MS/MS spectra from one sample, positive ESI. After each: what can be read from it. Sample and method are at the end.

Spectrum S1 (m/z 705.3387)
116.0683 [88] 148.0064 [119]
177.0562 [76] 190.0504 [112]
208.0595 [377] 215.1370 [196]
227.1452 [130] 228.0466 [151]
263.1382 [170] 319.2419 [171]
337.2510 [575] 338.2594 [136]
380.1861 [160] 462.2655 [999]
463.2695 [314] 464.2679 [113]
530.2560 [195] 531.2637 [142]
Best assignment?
Assigned ions: 208.0595 C10H10NO4+, 190.0504 C7H9FNO4+. Best formula C38H43F3N6O4 as [M+H]+; not identified further. RT = 306 s

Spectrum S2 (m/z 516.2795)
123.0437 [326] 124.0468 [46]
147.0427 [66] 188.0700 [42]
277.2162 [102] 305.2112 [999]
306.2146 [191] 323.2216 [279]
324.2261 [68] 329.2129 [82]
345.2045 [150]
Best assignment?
C25H42NO10+; most likely C25H38O10 as [M+NH4]+. No structure assigned. Estimated probability 0.93. RT = 324 s

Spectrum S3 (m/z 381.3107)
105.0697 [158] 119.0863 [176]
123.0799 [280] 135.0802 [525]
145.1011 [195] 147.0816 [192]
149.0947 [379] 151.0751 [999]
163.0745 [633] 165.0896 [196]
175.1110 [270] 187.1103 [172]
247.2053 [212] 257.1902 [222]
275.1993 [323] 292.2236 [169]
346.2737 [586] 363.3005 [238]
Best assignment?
Ion formula probably C22H41N2O3+. Estimated probability 0.55. RT = 340 s

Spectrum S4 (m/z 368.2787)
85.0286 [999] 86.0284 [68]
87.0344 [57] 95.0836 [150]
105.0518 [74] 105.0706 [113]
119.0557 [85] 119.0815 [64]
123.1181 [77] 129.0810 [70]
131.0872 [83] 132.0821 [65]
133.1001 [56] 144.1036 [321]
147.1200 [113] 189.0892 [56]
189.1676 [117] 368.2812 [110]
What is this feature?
Composition C21H38NO4+; not identified further. Likely class: Fatty Acyls. Estimated probability 0.98. RT = 376 s

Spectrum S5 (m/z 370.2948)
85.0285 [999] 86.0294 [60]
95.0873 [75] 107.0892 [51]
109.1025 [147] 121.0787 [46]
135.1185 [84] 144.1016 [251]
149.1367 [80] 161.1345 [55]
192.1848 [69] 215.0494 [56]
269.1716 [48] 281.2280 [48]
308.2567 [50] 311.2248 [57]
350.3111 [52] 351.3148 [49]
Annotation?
Peaks explained: 308.2567 C19H34NO2+, 144.1016 C7H14NO2+, 85.0285 C4H5O2+. Composition C21H40NO4+; not identified further. Estimated probability 1.00. RT = 407 s

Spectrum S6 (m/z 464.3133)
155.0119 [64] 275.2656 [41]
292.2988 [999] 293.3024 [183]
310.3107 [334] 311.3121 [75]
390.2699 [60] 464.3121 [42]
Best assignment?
C23H47NO6P+; most likely C23H46NO6P as [M+H]+. No structure assigned. Likely class: Glycerophospholipids. Estimated probability 0.93. RT = 415 s.
Possible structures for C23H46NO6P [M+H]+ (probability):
0.14 CCCCCC=CCC=CCCCCCCCCNCCOP(=O)(O)OCC(O)CO (in silico)
0.86 not listed

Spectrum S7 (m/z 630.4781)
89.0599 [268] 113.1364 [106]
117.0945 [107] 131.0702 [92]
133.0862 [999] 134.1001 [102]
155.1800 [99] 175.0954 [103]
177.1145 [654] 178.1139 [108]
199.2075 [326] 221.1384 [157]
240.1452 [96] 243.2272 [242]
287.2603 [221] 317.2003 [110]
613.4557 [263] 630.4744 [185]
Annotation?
Composition C31H68NO11+; not identified further. Likely class: Organooxygen compounds. Estimated probability 0.96. RT = 417 s

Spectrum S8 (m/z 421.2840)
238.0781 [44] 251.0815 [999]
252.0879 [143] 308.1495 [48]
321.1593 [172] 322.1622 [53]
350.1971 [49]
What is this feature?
C27H37N2O2+; most likely C27H36N2O2 as [M+H]+. No structure assigned. Estimated probability 0.97. RT = 598 s.
Possible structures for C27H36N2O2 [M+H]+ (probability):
0.10 1-(2-ethylhexylamino)-4-(pentylamino)anthracene-9,10-dione, CCCCCNc1ccc(NCC(CC)CCCC)c2c1C(=O)c1ccccc1C2=O
0.09 CCCCCCCCNc1ccc(NCCCCC)c2c1C(=O)c1ccccc1C2=O (in silico)
0.09 CCCCC(CC)CNc1ccc(NCCC(C)C)c2c1C(=O)c1ccccc1C2=O
0.72 not listed

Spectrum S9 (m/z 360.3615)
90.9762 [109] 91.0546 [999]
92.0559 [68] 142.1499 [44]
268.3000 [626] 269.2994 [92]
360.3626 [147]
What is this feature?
Cetalkonium, CCCCCCCCCCCCCCCC[N+](C)(C)Cc1ccccc1 or a close isomer (C25H46N, [M]+). Estimated probability 0.95. RT = 759 s.
Possible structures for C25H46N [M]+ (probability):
0.95 Cetalkonium, CCCCCCCCCCCCCCCC[N+](C)(C)Cc1ccccc1
0.05 not listed

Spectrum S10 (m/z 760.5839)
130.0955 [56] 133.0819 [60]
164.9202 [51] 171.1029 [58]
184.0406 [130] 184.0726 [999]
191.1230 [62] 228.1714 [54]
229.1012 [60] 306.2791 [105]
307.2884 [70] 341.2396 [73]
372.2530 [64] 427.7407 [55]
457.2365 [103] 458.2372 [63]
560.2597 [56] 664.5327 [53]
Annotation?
Fragment formulas: 372.2530 C23H34NO3+, 306.2791 C20H36NO+, 229.1012 C18H13+, 184.0726 C5H15NO4P+. Level 3: PC 34:1 | C42H82NO8P | [M+H]+. Sum composition; the individual chains are not resolved. RT = 795 s

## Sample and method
Sample origin: Mus musculus
Mass spectrometer: maXis
Preparation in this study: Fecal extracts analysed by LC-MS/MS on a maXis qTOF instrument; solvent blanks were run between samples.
This injection: material: feces; method: maXis qTOF, LC-MS/MS; treatment: antibiotics (ampicillin, vancomycin, neomycin, metronidazole) and bile acid gavage; time: 48 hours
Dataset: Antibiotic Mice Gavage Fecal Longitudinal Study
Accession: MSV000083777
